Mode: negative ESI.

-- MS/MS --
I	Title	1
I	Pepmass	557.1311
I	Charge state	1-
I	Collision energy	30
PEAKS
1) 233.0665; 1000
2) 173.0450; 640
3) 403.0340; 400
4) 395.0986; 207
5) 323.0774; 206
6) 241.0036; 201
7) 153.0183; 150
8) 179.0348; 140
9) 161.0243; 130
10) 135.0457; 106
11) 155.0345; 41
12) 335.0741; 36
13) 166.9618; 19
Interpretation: Ion C27H25O13-, likely [M-H]- of C27H26O13; structure open. Confidence 1.00. Eluted at 231 s.
Chance of each structure for C27H26O13 [M-H]-: CC(=O)OC1CC(O)(C(=O)O)CC(OC(=O)C=Cc2ccc(O)c(O)c2)C1OC(=O)C=Cc1ccc(O)c(O)c1 (in silico) 6%; CC(=O)OC1C(OC(=O)C=Cc2ccc(O)c(O)c2)CC(O)(C(=O)O)CC1OC(=O)C=Cc1ccc(O)c(O)c1 (in silico) 5%; not listed 89%
Fragment ions: m/z 135.0457 C8H7O2-; m/z 153.0183 C7H5O4-; m/z 155.0345 C7H7O4-; m/z 161.0243 C9H5O3-; m/z 173.0450 C7H9O5-; m/z 179.0348 C9H7O4-; m/z 233.0665 C9H13O7-; m/z 323.0774 C15H15O8-; m/z 395.0986 C18H19O10- (C9H6O3 lost)

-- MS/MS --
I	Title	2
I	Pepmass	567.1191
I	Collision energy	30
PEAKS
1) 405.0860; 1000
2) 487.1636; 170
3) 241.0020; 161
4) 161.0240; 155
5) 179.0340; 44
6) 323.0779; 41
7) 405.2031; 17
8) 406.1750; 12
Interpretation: Not annotated. Eluted at 243 s.

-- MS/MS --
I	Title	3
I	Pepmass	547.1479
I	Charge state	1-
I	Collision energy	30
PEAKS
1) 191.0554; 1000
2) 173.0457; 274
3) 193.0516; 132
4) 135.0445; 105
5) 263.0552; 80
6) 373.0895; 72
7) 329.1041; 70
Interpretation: Ion C26H27O13-, likely [M-H]- of C26H28O13; structure open. Confidence 0.96. Eluted at 221 s.
Chance of each structure for C26H28O13 [M-H]-: COC(CC(=O)OC1CC(OC(=O)C=Cc2ccc(O)c(O)c2)(C(=O)O)CC(O)C1O)c1ccc(O)c(O)c1 13%; COC(CC(=O)OC1(C(=O)O)CC(O)C(O)C(OC(=O)C=Cc2ccc(O)c(O)c2)C1)c1ccc(O)c(O)c1 6%; not listed 81%
Fragment ions: m/z 135.0445 C8H7O2-; m/z 173.0457 C7H9O5-; m/z 191.0554 C7H11O6-; m/z 263.0552 C13H11O6-

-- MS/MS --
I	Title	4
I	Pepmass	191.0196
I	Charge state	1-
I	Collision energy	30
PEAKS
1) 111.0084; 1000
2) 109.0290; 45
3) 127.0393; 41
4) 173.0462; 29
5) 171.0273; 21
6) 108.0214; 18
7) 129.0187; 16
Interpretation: Ion formula C6H7O7-; adduct and structure open. Confidence 0.99. Eluted at 47 s.
Fragment ions: m/z 111.0084 C5H3O3- (CH4O4 lost)

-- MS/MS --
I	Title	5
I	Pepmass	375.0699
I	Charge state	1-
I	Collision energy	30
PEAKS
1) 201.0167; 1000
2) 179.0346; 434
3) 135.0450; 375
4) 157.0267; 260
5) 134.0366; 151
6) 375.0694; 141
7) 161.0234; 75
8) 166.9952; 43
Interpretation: Ion formula C16H16NaO9-; adduct and structure open. This ion alone may not settle the call. Confidence 0.98. Eluted at 94 s.
Fragment ions: m/z 134.0366 C8H6O2-•; m/z 135.0450 C8H7O2-; m/z 157.0267 C8H6NaO2-; m/z 161.0234 C9H5O3-; m/z 166.9952 C5H4NaO5-; m/z 179.0346 C9H7O4- (C7H9NaO5 lost); m/z 201.0167 C9H6NaO4- (C7H10O5 lost); m/z 375.0694 C16H16NaO9- (precursor)

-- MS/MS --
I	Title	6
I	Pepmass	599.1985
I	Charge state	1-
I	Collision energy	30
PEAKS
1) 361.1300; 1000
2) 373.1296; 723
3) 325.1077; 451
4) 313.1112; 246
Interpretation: Ion C27H35O15-, likely [M+HCOO]- of C26H34O13; structure open. Confidence 0.99. Eluted at 201 s.
Fragment ions: m/z 325.1077 C19H17O5-; m/z 361.1300 C19H21O7-; m/z 373.1296 C20H21O7-

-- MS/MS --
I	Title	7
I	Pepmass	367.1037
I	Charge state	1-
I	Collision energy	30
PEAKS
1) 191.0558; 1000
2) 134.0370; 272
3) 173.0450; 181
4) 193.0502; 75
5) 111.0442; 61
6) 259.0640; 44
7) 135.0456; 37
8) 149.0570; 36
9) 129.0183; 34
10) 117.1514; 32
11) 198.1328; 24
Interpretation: Ion formula C17H19O9-; adduct and structure open. Confidence 1.00. Eluted at 220 s.
Fragment ions: m/z 111.0442 C6H7O2-; m/z 134.0370 C8H6O2-•; m/z 173.0450 C7H9O5- (C10H10O4 lost); m/z 191.0558 C7H11O6- (C10H8O3 lost); m/z 193.0502 C10H9O4- (C7H10O5 lost)

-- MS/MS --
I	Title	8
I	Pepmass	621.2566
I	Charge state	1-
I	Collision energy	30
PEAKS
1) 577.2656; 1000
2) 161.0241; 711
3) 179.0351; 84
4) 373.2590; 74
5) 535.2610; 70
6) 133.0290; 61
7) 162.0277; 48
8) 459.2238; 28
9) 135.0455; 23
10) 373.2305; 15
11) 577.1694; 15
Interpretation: Ion formula C31H41O13-; adduct and structure open. Confidence 0.97. Eluted at 253 s.
Fragment ions: m/z 133.0290 C8H5O2-; m/z 161.0241 C9H5O3-; m/z 179.0351 C9H7O4-; m/z 577.2656 C30H41O11- (CO2 lost)

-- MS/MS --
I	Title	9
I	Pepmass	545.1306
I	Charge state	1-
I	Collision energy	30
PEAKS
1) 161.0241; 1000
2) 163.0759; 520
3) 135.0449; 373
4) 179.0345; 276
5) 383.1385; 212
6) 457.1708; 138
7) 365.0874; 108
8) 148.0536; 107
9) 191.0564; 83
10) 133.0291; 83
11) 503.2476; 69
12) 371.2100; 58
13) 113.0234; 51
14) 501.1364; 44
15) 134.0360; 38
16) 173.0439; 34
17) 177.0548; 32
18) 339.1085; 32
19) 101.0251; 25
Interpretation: Ion formula C26H25O13-; adduct and structure open. Confidence 0.99. Eluted at 245 s.
Fragment ions: m/z 113.0234 C5H5O3-; m/z 133.0291 C8H5O2-; m/z 135.0449 C8H7O2-; m/z 148.0536 C9H8O2-•; m/z 161.0241 C9H5O3-; m/z 163.0759 C10H11O2-; m/z 179.0345 C9H7O4-; m/z 191.0564 C7H11O6-; m/z 365.0874 C17H17O9- (C9H8O4 lost)

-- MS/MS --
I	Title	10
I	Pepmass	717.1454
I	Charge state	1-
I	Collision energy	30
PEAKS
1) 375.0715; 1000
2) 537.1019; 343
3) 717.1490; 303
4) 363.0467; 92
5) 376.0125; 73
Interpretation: Ion C34H30NaO16-, likely [M+Na-2H]- of C34H32O16; structure open. Class: Organooxygen compounds. This ion alone may not settle the call. Confidence 0.92. Eluted at 217 s.
Fragment ions: m/z 363.0467 C18H12NaO7-; m/z 375.0715 C18H15O9-; m/z 717.1490 C34H30NaO16- (precursor)

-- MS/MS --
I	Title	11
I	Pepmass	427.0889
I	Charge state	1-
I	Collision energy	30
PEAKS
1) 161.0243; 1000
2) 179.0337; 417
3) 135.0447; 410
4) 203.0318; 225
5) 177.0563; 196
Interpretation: Ion C18H19O12-, likely [M-H]- of C18H20O12; structure open. Confidence 0.97. Eluted at 203 s.
Chance of each structure for C18H20O12 [M-H]-: O=C(O)CC(=O)OCC1OC(OC(=O)C=Cc2ccc(O)c(O)c2)C(O)C(O)C1O (in silico) 15%; not listed 85%
Fragment ions: m/z 135.0447 C8H7O2-; m/z 161.0243 C9H5O3-; m/z 177.0563 C10H9O3-

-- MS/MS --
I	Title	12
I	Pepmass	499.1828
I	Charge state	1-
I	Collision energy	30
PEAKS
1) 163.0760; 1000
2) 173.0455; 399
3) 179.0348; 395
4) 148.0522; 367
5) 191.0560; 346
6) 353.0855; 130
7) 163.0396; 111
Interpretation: Tentative composition C23H31O12-. Confidence 0.85. Eluted at 244 s.
Fragment ions: m/z 148.0522 C9H8O2-•; m/z 163.0396 C9H7O3-; m/z 163.0760 C10H11O2-; m/z 173.0455 C7H9O5-; m/z 179.0348 C9H7O4-; m/z 191.0560 C7H11O6-

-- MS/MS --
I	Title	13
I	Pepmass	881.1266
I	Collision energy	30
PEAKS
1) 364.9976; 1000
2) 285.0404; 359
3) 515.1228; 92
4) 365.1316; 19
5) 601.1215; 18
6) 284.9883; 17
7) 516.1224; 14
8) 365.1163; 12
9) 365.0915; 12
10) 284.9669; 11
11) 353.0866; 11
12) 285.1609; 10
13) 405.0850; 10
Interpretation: Unassigned. Eluted at 234 s.

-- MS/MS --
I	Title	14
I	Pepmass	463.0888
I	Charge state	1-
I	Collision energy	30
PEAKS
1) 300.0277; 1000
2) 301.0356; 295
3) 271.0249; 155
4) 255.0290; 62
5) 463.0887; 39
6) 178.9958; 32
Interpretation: Level 2: Hyperoside | C21H20O12 | [M-H]- | c1(-c2oc3cc(O)cc(O)c3c(=O)c2OC2OC(CO)C(O)C(O)C2O)ccc(O)c(O)c1 Ambiguous: Isoquercitroside (O=c1c(OC2OC(C(O)CO)C(O)C2O)c(-c2ccc(O)c(O)c2)oc2cc(O)cc(O)c12) fits too. Eluted at 232 s.
Fragment ions: m/z 300.0277 C15H8O7-•; m/z 301.0356 C15H9O7- (C6H10O5 lost); m/z 463.0887 C21H19O12- (precursor)

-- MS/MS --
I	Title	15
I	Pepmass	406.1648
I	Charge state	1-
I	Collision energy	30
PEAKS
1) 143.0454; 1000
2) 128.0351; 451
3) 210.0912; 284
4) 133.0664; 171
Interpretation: Ion C16H28N3O7S-, likely [M-H]- of C16H29N3O7S; structure open. Class: Carboxylic acids and derivatives. Confidence 0.97. Eluted at 213 s.
Chance of each structure for C16H29N3O7S [M-H]-: CCCC(CCO)SCC(NC(=O)CCC(N)C(=O)O)C(=O)NCC(=O)O 13%; not listed 87%
Fragment ions: m/z 128.0351 C5H6NO3-; m/z 133.0664 C9H9O-; m/z 143.0454 C5H7N2O3-

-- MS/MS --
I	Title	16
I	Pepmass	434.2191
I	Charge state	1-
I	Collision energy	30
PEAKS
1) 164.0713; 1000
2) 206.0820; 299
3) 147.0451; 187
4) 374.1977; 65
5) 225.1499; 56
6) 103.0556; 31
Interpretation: Ion C23H32NO7-, likely [M-H]- of C23H33NO7; structure open. Confidence 0.78. Eluted at 260 s.
Fragment ions: m/z 147.0451 C9H7O2-; m/z 164.0713 C9H10NO2-; m/z 206.0820 C11H12NO3-; m/z 225.1499 C13H21O3-; m/z 374.1977 C21H28NO5- (C2H4O2 lost)

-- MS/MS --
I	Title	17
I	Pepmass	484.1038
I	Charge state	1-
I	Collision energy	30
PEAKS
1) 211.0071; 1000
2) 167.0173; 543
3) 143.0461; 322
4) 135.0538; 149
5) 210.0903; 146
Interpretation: Ion C19H22N3O10S-, likely [M-H]- of C19H23N3O10S; structure open. Confidence 0.97. Eluted at 197 s.
Chance of each structure for C19H23N3O10S [M-H]-: NC(CCC(=O)NC(CSC(=Cc1ccc(O)c(O)c1)C(=O)O)C(=O)NCC(=O)O)C(=O)O 30%; NC(CCC(=O)NC(CSc1c(C=CC(=O)O)ccc(O)c1O)C(=O)NCC(=O)O)C(=O)O 25%; not listed 45%
Fragment ions: m/z 143.0461 C5H7N2O3-; m/z 167.0173 C8H7O2S-; m/z 210.0903 C11H14O4-•; m/z 211.0071 C9H7O4S-

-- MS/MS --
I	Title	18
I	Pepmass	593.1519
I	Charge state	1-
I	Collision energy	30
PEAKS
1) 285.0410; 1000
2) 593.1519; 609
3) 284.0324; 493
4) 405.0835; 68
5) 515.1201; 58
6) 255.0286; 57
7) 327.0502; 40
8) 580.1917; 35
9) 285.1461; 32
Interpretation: Ion formula C27H29O15-; adduct and structure open. Confidence 1.00. Eluted at 237 s.
Fragment ions: m/z 284.0324 C15H8O6-•; m/z 285.0410 C15H9O6-; m/z 405.0835 C19H17O10- (C8H12O5 lost); m/z 515.1201 C25H23O12- (C2H6O3 lost); m/z 593.1519 C27H29O15- (precursor)

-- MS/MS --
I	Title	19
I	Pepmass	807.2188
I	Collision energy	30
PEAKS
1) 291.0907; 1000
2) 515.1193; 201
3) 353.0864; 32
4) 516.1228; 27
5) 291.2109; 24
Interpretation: Unknown. Eluted at 231 s.

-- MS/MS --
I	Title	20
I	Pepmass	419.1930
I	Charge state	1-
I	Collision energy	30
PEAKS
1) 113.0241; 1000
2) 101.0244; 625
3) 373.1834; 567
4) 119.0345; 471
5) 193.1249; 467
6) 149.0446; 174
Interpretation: Ion formula C19H31O10-; adduct and structure open. Confidence 1.00. Eluted at 250 s.
Fragment ions: m/z 101.0244 C4H5O3-; m/z 113.0241 C5H5O3-; m/z 119.0345 C4H7O4-; m/z 149.0446 C5H9O5-

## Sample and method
Organism or sample type: Ipomoea batatas
Acquired on: Shimadzu LCMS-9030
This injection: extract: 80% methanol; strain: Jane; material: leaves; method: reversed-phase C18, negative mode, Shimadzu LCMS-9030 qTOF; sample source: leaves Biological Replication; number: 2
Dataset: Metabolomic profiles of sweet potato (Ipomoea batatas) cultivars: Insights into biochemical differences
